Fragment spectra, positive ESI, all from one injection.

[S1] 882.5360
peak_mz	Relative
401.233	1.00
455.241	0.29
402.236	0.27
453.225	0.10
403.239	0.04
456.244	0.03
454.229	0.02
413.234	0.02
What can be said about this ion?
Unassigned. Eluted at 285 s.

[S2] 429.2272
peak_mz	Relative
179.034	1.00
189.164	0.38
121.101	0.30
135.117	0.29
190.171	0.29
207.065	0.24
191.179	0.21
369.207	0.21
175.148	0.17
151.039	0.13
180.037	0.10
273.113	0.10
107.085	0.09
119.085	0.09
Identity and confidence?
C25H32O6, [M+H]+: CC(=O)OC1CCC2(C)C(CCC(C)C23Cc2c(O)cc4c(c2O3)COC4=O)C1(C)C or an isomer (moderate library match). Belongs to Organoheterocyclic compounds > Isocoumarans. Eluted at 301 s.
Annotated peaks: 369.207: C23H29O4+ (loss of C2H4O2) | 273.113: C16H17O4+ | 207.065: C11H11O4+ | 191.179: C14H23+ | 189.164: C14H21+ | 179.034: C9H7O4+ | 175.148: C13H19+ | 151.039: C8H7O3+ | 135.117: C10H15+ | 121.101: C9H13+ | 119.085: C9H11+ | 107.085: C8H11+

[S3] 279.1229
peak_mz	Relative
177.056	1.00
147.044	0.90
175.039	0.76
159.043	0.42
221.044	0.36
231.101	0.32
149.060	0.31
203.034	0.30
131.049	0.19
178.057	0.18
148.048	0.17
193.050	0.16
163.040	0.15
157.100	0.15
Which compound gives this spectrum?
C15H19O5+; most likely C15H18O5 as [M+H]+. No structure assigned. Estimated probability 0.84. Eluted at 214 s.
Annotated peaks: 231.101: C14H15O3+ (loss of CH4O2) | 221.044: C11H9O5+ (loss of C4H10) | 193.050: C10H9O4+ (loss of C5H10O) | 177.056: C10H9O3+ | 175.039: C10H7O3+ | 163.040: C9H7O3+ | 159.043: C10H7O2+ | 149.060: C9H9O2+ | 147.044: C9H7O2+ | 131.049: C9H7O+

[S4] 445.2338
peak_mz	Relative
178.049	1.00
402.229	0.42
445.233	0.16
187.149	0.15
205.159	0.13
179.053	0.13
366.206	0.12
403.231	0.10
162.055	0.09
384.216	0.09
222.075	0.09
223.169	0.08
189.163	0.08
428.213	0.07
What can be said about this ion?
C24H33N2O6+; most likely C24H32N2O6 as [M+H]+. No structure assigned. Estimated probability 0.96. Eluted at 213 s.
Annotated peaks: 445.233: C24H33N2O6+ precursor | 402.229: C23H32NO5+ (loss of HNCO) | 384.216: C23H30NO4+ (loss of CH3NO2) | 366.206: C23H28NO3+ (loss of CH5NO3) | 223.169: C14H23O2+ | 222.075: C11H12NO4+ | 205.159: C14H21O+ | 189.163: C14H21+ | 187.149: C14H19+ | 178.049: C9H8NO3+ | 162.055: C9H8NO2+
Structure candidates for C24H32N2O6 [M+H]+, most likely first: CC1CCC2C(C)(C)C(O)C(O)CC2(C)C12Cc1c(O)cc3c(c1O2)CN(C(N)=O)C3=O (in silico), p=19% | none of these, p=81%

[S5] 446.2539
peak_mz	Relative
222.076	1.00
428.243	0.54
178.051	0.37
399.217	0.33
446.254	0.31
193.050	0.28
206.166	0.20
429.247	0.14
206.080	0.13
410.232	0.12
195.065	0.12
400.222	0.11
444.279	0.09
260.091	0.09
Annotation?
C25H36NO6+; most likely C25H35NO6 as [M+H]+. No structure assigned. Estimated probability 0.98. Eluted at 226 s.
Annotated peaks: 446.254: C25H36NO6+ precursor | 428.243: C25H34NO5+ (loss of H2O) | 410.232: C25H32NO4+ (loss of 2 H2O) | 399.217: C24H31O5+ (loss of CH5NO) | 260.091: C14H14NO4+ | 222.076: C11H12NO4+ | 206.080: C11H12NO3+ | 195.065: C10H11O4+ | 193.050: C10H9O4+ | 178.051: C9H8NO3+
Structure candidates for C25H35NO6 [M+H]+, most likely first: CC1CCC2C(C)(C)C(O)C(O)CC2(C)C12Cc1c(O)cc3c(c1O2)CN(CCO)C3=O, p=44% | CC1CCC2C(C)(C)C(O)C(O)CC2(C)C12Cc1c(O)cc3c(c1O2)C(=O)N(CCO)C3 (in silico), p=4% | none of these, p=52%

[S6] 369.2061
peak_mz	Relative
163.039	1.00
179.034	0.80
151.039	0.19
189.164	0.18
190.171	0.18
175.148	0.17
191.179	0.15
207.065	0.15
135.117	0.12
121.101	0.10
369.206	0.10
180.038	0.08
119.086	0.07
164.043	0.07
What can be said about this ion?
Composition C23H29O4+; not identified further. Estimated probability 1.00. Eluted at 278 s.
Annotated peaks: 369.206: C23H29O4+ precursor | 207.065: C11H11O4+ | 191.179: C14H23+ | 189.164: C14H21+ | 179.034: C9H7O4+ | 175.148: C13H19+ | 163.039: C9H7O3+ | 151.039: C8H7O3+ | 135.117: C10H15+ | 121.101: C9H13+ | 119.086: C9H11+

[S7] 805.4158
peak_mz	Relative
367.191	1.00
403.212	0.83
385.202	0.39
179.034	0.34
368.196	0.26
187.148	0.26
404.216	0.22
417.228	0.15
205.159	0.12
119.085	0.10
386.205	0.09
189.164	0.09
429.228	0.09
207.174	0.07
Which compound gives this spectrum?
Composition C46H61O12+; not identified further. Estimated probability 0.99. Eluted at 253 s.
Annotated peaks: 429.228: C25H33O6+ | 417.228: C24H33O6+ | 403.212: C23H31O6+ | 385.202: C23H29O5+ | 367.191: C23H27O4+ | 207.174: C14H23O+ | 205.159: C14H21O+ | 189.164: C14H21+ | 187.148: C14H19+ | 179.034: C9H7O4+ | 119.085: C9H11+

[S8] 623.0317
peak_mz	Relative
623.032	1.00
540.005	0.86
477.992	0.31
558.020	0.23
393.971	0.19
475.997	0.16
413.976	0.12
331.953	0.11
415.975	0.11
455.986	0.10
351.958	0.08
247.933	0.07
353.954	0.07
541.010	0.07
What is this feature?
Unknown. Eluted at 148 s.

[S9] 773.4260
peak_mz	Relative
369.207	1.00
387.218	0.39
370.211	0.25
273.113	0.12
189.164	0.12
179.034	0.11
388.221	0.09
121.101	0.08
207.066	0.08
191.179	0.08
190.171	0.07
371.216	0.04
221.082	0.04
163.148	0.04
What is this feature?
Composition C46H61O10+; not identified further. Estimated probability 0.94. Eluted at 283 s.
Annotated peaks: 387.218: C23H31O5+ | 369.207: C23H29O4+ | 273.113: C16H17O4+ | 207.066: C11H11O4+ | 191.179: C14H23+ | 189.164: C14H21+ | 179.034: C9H7O4+ | 121.101: C9H13+

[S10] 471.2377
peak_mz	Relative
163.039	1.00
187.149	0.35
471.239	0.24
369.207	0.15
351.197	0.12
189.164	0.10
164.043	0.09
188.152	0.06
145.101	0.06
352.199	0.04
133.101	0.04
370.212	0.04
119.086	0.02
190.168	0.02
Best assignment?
Composition C27H35O7+; not identified further. Likely class: Benzofurans. Estimated probability 0.99. Eluted at 262 s.
Annotated peaks: 471.239: C27H35O7+ precursor | 369.207: C23H29O4+ | 351.197: C23H27O3+ | 189.164: C14H21+ | 187.149: C14H19+ | 163.039: C9H7O3+ | 145.101: C11H13+ | 133.101: C10H13+

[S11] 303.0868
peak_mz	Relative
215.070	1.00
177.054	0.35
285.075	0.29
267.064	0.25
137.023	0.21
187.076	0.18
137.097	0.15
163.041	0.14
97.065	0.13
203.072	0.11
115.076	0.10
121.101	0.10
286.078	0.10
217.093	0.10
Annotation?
C16H15O6+; most likely C16H14O6 as [M+H]+. No structure assigned. Estimated probability 0.92. Eluted at 207 s.
Annotated peaks: 285.075: C16H13O5+ (loss of H2O) | 267.064: C16H11O4+ (loss of 2 H2O) | 215.070: C13H11O3+ (loss of C3H4O3) | 203.072: C12H11O3+ | 187.076: C12H11O2+ | 177.054: C10H9O3+ | 137.023: C7H5O3+ | 97.065: C6H9O+
Structure candidates for C16H14O6 [M+H]+, most likely first: Botryorhodine D, Cc1cc(O)cc2c1Oc1c(CO)c(O)cc(C)c1C(=O)O2, p=21% | none of these, p=79%

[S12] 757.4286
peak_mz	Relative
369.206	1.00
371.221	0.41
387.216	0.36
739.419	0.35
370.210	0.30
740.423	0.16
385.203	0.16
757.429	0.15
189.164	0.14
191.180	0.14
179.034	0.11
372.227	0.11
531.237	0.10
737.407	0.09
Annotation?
C46H61O9+; most likely C46H60O9 as [M+H]+. No structure assigned. Estimated probability 0.92. Eluted at 302 s.
Annotated peaks: 757.429: C46H61O9+ precursor | 739.419: C46H59O8+ (loss of H2O) | 531.237: C32H35O7+ | 387.216: C23H31O5+ | 385.203: C23H29O5+ | 371.221: C23H31O4+ | 369.206: C23H29O4+ | 191.180: C14H23+ | 189.164: C14H21+ | 179.034: C9H7O4+

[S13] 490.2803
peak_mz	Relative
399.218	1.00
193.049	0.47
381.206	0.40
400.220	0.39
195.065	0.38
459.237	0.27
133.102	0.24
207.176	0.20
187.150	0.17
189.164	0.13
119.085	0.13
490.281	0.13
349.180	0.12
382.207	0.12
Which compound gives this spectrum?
C27H40NO7+; most likely C27H36O7 as [M+NH4]+. No structure assigned. Estimated probability 0.96. Eluted at 214 s.
Annotated peaks: 490.281: C27H40NO7+ precursor | 459.237: C26H35O7+ (loss of CH5N) | 399.218: C24H31O5+ (loss of C3H9NO2) | 381.206: C24H29O4+ | 207.176: C14H23O+ | 195.065: C10H11O4+ | 193.049: C10H9O4+ | 189.164: C14H21+ | 187.150: C14H19+ | 133.102: C10H13+ | 119.085: C9H11+

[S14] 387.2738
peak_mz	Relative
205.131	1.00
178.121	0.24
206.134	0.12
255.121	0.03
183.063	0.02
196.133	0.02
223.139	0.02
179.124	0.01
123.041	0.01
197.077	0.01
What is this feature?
Composition C20H36N4NaO2+; not identified further. Estimated probability 0.98. Eluted at 195 s.
Annotated peaks: 205.131: C10H18N2NaO+ | 178.121: C9H17NNaO+

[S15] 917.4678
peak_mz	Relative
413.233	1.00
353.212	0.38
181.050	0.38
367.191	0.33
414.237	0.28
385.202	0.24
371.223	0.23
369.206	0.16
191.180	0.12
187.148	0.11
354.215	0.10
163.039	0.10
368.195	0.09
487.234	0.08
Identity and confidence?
Composition C52H69O14+; not identified further. Estimated probability 0.95. Eluted at 291 s.
Annotated peaks: 487.234: C27H35O8+ | 413.233: C25H33O5+ | 385.202: C23H29O5+ | 371.223: C23H31O4+ | 369.206: C23H29O4+ | 367.191: C23H27O4+ | 353.212: C23H29O3+ | 191.180: C14H23+ | 187.148: C14H19+ | 181.050: C9H9O4+ | 163.039: C9H7O3+

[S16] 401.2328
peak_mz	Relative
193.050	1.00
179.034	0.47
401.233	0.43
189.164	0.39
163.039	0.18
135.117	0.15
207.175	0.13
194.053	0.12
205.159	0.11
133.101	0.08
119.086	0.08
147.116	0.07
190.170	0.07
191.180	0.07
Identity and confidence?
Composition C24H33O5+; not identified further. Estimated probability 1.00. Eluted at 272 s.
Annotated peaks: 401.233: C24H33O5+ precursor | 207.175: C14H23O+ | 205.159: C14H21O+ | 193.050: C10H9O4+ | 191.180: C14H23+ | 189.164: C14H21+ | 179.034: C9H7O4+ | 163.039: C9H7O3+ | 147.116: C11H15+ | 135.117: C10H15+ | 133.101: C10H13+ | 119.086: C9H11+

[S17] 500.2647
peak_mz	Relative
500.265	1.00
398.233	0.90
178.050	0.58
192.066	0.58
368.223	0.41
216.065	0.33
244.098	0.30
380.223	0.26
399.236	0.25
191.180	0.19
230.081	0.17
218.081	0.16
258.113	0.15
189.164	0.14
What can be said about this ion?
C28H38NO7+; most likely C28H37NO7 as [M+H]+. No structure assigned. Estimated probability 0.98. Eluted at 236 s.
Annotated peaks: 500.265: C28H38NO7+ precursor | 398.233: C24H32NO4+ | 380.223: C24H30NO3+ | 368.223: C23H30NO3+ | 258.113: C15H16NO3+ | 244.098: C14H14NO3+ | 230.081: C13H12NO3+ | 218.081: C12H12NO3+ | 216.065: C12H10NO3+ | 192.066: C10H10NO3+ | 191.180: C14H23+ | 189.164: C14H21+ | 178.050: C9H8NO3+

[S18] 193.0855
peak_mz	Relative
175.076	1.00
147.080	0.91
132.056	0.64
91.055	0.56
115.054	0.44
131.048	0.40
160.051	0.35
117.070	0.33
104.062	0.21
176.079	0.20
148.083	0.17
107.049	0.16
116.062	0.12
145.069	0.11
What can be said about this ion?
C11H13O3+; most likely C11H12O3 as [M+H]+. No structure assigned. Estimated probability 0.96. Eluted at 193 s.
Annotated peaks: 175.076: C11H11O2+ (loss of H2O) | 147.080: C10H11O+ (loss of CH2O2) | 117.070: C9H9+ (loss of C2H4O3) | 115.054: C9H7+ (loss of C2H6O3) | 107.049: C7H7O+ (loss of C4H6O2) | 91.055: C7H7+

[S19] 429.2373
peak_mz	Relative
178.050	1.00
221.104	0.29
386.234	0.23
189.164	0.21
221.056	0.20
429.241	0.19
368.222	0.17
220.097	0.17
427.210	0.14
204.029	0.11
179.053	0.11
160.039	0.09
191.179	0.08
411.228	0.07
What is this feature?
C24H33N2O5+; most likely C24H32N2O5 as [M+H]+. No structure assigned. Estimated probability 0.99. Eluted at 235 s.
Annotated peaks: 429.241: C24H33N2O5+ precursor | 411.228: C24H31N2O4+ (loss of H2O) | 386.234: C23H32NO4+ (loss of HNCO) | 368.222: C23H30NO3+ (loss of CH3NO2) | 221.056: C10H9N2O4+ | 220.097: C12H14NO3+ | 204.029: C10H6NO4+ | 191.179: C14H23+ | 189.164: C14H21+ | 178.050: C9H8NO3+ | 160.039: C9H6NO2+

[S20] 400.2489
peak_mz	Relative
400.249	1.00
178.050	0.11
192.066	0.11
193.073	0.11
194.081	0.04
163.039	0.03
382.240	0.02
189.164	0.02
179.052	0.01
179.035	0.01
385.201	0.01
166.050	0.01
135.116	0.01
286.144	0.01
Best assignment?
C24H34NO4+; most likely C24H33NO4 as [M+H]+. No structure assigned. Estimated probability 0.97. Eluted at 230 s.
Annotated peaks: 400.249: C24H34NO4+ precursor | 382.240: C24H32NO3+ (loss of H2O) | 286.144: C17H20NO3+ | 194.081: C10H12NO3+ | 192.066: C10H10NO3+ | 189.164: C14H21+ | 179.035: C9H7O4+ | 178.050: C9H8NO3+ | 166.050: C8H8NO3+ | 163.039: C9H7O3+ | 135.116: C10H15+
Structure candidates for C24H33NO4 [M+H]+, most likely first: CC1NC(=O)c2cc(O)c3c(c21)OC12CCC(O)C(C)(C)C1CCC(C)C2(C)C3, p=12% | COc1cc2c(c3c1CC1(O3)C(C)CCC3C(C)(C)C(O)CCC31C)CNC2=O (in silico), p=6% | CC1CCC2C(C)(C)C(O)CCC23Oc2c(c(O)cc4c2CN(C)C4=O)CC13C, p=4% | Stachybotrin E, CC1CCC2C(C)(C)C(O)CCC2(C)C12Cc1c(O)cc3c(c1O2)CN(C)C3=O, p=3% | none of these, p=75%

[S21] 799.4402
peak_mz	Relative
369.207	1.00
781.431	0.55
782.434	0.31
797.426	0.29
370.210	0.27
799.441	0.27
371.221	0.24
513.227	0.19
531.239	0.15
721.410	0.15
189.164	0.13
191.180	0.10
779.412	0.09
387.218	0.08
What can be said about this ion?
Composition C48H63O10+; not identified further. Estimated probability 0.91. Eluted at 315 s.
Annotated peaks: 799.441: C48H63O10+ precursor | 781.431: C48H61O9+ (loss of H2O) | 721.410: C46H57O7+ (loss of C2H6O3) | 531.239: C32H35O7+ | 513.227: C32H33O6+ | 387.218: C23H31O5+ | 371.221: C23H31O4+ | 369.207: C23H29O4+ | 191.180: C14H23+ | 189.164: C14H21+

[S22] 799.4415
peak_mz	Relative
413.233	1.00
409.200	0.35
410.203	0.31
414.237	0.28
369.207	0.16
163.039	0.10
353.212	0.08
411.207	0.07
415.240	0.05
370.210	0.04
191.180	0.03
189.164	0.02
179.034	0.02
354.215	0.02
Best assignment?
Unassigned. Eluted at 280 s.

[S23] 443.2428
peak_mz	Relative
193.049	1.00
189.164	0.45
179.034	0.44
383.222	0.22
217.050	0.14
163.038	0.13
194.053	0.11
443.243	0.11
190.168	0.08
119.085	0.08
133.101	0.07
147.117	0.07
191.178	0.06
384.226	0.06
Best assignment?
Composition C26H35O6+; not identified further. Estimated probability 0.99. Eluted at 300 s.
Annotated peaks: 443.243: C26H35O6+ precursor | 383.222: C24H31O4+ (loss of C2H4O2) | 217.050: C12H9O4+ | 193.049: C10H9O4+ | 191.178: C14H23+ | 189.164: C14H21+ | 179.034: C9H7O4+ | 163.038: C9H7O3+ | 147.117: C11H15+ | 133.101: C10H13+ | 119.085: C9H11+

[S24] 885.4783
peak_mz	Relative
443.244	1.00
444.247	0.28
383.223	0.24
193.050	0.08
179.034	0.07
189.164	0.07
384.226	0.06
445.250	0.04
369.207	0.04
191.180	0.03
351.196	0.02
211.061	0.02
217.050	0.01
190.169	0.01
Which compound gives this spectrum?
No annotation. Eluted at 310 s.

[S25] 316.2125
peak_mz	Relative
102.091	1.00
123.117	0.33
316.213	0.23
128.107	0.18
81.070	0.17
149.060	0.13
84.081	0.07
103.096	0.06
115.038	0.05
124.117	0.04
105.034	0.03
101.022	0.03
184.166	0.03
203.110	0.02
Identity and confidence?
C16H30NO5+; most likely C16H29NO5 as [M+H]+. No structure assigned. Estimated probability 0.90. Eluted at 136 s.
Annotated peaks: 316.213: C16H30NO5+ precursor | 149.060: C9H9O2+ | 128.107: C7H14NO+ | 123.117: C9H15+ | 115.038: C5H7O3+ | 102.091: C5H12NO+ | 84.081: C5H10N+ | 81.070: C6H9+
Structure candidates for C16H29NO5 [M+H]+, most likely first: COC(=O)CCC(=O)OCCN1C(C)(C)CC(O)CC1(C)C, p=11% | CC1(C)CC(OC(=O)CCCC(=O)O)CC(C)(C)N1CCO (in silico), p=3% | COC(=O)CCC(=O)OC1CC(C)(C)N(CCO)C(C)(C)C1 (in silico), p=3% | none of these, p=83%

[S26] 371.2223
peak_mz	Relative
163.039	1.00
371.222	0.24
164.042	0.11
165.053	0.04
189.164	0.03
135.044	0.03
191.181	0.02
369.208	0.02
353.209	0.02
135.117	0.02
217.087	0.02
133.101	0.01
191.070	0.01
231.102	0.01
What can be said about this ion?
Composition C23H31O4+; not identified further. Estimated probability 1.00. Eluted at 244 s.
Annotated peaks: 371.222: C23H31O4+ precursor | 163.039: C9H7O3+

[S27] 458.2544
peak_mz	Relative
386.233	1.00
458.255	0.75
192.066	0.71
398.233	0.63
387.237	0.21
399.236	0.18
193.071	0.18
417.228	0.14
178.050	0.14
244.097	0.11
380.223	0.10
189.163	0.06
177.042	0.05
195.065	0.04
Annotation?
C26H36NO6+; most likely C26H35NO6 as [M+H]+. No structure assigned. Likely class: Isoindoles and derivatives. Estimated probability 0.99. Eluted at 221 s.
Annotated peaks: 458.255: C26H36NO6+ precursor | 417.228: C24H33O6+ (loss of C2H3N) | 398.233: C24H32NO4+ (loss of C2H4O2) | 386.233: C23H32NO4+ (loss of C3H4O2) | 380.223: C24H30NO3+ (loss of C2H6O3) | 244.097: C14H14NO3+ | 195.065: C10H11O4+ | 192.066: C10H10NO3+ | 189.163: C14H21+ | 178.050: C9H8NO3+

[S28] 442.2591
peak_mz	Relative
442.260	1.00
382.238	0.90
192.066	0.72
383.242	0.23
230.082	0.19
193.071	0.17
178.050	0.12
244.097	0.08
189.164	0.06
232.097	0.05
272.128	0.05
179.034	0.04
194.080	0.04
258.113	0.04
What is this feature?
C26H36NO5+; most likely C26H35NO5 as [M+H]+. No structure assigned. Estimated probability 1.00. Eluted at 247 s.
Annotated peaks: 442.260: C26H36NO5+ precursor | 382.238: C24H32NO3+ (loss of C2H4O2) | 272.128: C16H18NO3+ | 258.113: C15H16NO3+ | 244.097: C14H14NO3+ | 232.097: C13H14NO3+ | 230.082: C13H12NO3+ | 194.080: C10H12NO3+ | 192.066: C10H10NO3+ | 189.164: C14H21+ | 179.034: C9H7O4+ | 178.050: C9H8NO3+

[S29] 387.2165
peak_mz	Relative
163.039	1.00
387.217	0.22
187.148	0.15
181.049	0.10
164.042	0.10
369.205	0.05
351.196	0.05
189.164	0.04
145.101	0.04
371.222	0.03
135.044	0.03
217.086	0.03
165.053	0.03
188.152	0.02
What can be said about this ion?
Composition C23H31O5+; not identified further. Likely class: Benzofurans. Estimated probability 0.99. Eluted at 234 s.
Annotated peaks: 387.217: C23H31O5+ precursor | 369.205: C23H29O4+ (loss of H2O) | 351.196: C23H27O3+ (loss of 2 H2O) | 189.164: C14H21+ | 187.148: C14H19+ | 181.049: C9H9O4+ | 163.039: C9H7O3+ | 145.101: C11H13+

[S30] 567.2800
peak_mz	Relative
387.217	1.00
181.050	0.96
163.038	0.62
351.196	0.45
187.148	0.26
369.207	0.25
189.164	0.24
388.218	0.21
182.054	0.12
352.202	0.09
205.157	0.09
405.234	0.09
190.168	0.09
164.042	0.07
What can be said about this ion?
C29H43O11+; most likely C29H42O11 as [M+H]+. No structure assigned. Estimated probability 0.94. Eluted at 222 s.
Annotated peaks: 387.217: C23H31O5+ | 369.207: C23H29O4+ | 205.157: C14H21O+ | 189.164: C14H21+ | 187.148: C14H19+ | 181.050: C9H9O4+ | 163.038: C9H7O3+
Structure candidates for C29H42O11 [M+H]+, most likely first: Stachyboside B, CC1CCC2C(C)(C)C(O)C(O)CC2(C)C12Cc1c(O)cc(COC3OC(CO)C(O)C(O)C3O)c(C=O)c1O2, p=21% | none of these, p=79%

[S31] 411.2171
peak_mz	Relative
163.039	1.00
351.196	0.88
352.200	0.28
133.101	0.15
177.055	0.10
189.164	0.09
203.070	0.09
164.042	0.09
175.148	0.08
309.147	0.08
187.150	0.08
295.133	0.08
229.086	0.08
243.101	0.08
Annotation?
Composition C25H31O5+; not identified further. Estimated probability 1.00. Eluted at 317 s.
Annotated peaks: 351.196: C23H27O3+ (loss of C2H4O2) | 309.147: C20H21O3+ | 295.133: C19H19O3+ | 243.101: C15H15O3+ | 229.086: C14H13O3+ | 203.070: C12H11O3+ | 189.164: C14H21+ | 187.150: C14H19+ | 177.055: C10H9O3+ | 175.148: C13H19+ | 163.039: C9H7O3+ | 133.101: C10H13+

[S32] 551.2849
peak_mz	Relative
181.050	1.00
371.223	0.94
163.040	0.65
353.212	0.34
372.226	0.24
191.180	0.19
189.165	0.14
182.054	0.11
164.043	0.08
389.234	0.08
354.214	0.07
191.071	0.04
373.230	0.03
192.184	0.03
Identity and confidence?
C29H43O10+; most likely C29H42O10 as [M+H]+. No structure assigned. Estimated probability 0.94. Eluted at 241 s.
Annotated peaks: 389.234: C23H33O5+ | 371.223: C23H31O4+ | 353.212: C23H29O3+ | 191.180: C14H23+ | 191.071: C11H11O3+ | 189.165: C14H21+ | 181.050: C9H9O4+ | 163.040: C9H7O3+
Structure candidates for C29H42O10 [M+H]+, most likely first: Stachyboside A, CC1CCC2C(C)(C)C(O)CCC2(C)C12Cc1c(O)cc(COC3OC(CO)C(O)C(O)C3O)c(C=O)c1O2, p=28% | none of these, p=72%

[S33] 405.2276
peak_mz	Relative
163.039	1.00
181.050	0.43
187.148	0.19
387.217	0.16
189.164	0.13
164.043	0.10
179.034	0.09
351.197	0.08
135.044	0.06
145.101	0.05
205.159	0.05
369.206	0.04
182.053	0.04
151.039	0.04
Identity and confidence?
Level 2: C23H32O6 | [M+H]+ | CC1CCC2C(C)(C)C(O)C(O)CC2(C)C12Cc1c(O)cc(CO)c(C=O)c1O2. Belongs to Organoheterocyclic compounds > Benzofurans. Eluted at 241 s.
Annotated peaks: 387.217: C23H31O5+ (loss of H2O) | 369.206: C23H29O4+ (loss of 2 H2O) | 351.197: C23H27O3+ (loss of 3 H2O) | 205.159: C14H21O+ | 189.164: C14H21+ | 187.148: C14H19+ | 181.050: C9H9O4+ | 163.039: C9H7O3+ | 151.039: C8H7O3+ | 145.101: C11H13+ | 135.044: C8H7O2+

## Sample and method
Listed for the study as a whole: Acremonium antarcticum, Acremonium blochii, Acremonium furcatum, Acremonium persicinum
MS platform: impact HD
Preparation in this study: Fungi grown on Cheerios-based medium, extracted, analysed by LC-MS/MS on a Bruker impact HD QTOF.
Method: LC-MS/MS, Bruker impact HD
Medium: Cheerios-based medium
Project: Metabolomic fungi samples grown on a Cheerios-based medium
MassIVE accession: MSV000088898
